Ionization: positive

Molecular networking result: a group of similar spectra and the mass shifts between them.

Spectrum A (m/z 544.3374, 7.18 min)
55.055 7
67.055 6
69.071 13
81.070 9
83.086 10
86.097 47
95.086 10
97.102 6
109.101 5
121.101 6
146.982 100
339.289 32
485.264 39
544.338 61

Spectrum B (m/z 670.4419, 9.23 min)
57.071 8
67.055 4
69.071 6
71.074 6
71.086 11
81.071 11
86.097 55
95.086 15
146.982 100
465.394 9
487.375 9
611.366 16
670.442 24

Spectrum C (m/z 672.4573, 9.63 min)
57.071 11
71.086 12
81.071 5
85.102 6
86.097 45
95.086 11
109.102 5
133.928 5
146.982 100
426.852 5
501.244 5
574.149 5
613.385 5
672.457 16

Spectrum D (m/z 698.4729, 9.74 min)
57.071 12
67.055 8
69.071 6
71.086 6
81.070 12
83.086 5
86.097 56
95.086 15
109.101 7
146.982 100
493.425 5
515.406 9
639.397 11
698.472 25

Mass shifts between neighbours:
C - B: 2.015 (+H2)
D - B: 28.031 (+C2H4)
B - A: 126.105 (+C8H14O)

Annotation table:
C: Fragment formulas: 146.982 C2H5NaO4P+, 86.097 C5H12N+. Likely formula C34H68NO8P ([M+Na]+, ion C34H68NNaO8P+). Likely class: Glycerophospholipids.
B: Likely formula C34H66NO8P ([M+Na]+, ion C34H66NNaO8P+). Likely class: Glycerophospholipids.
D: Likely formula C36H70NO8P ([M+Na]+, ion C36H70NNaO8P+). Likely class: Glycerophospholipids.
A: Main product ions: 485.264 C23H43NaO7P+, 339.289 C19H40NaO3+, 146.982 C2H5NaO4P+, 86.097 C5H12N+. [M+Na]+ of LPC 18:1, C26H52NO7P.
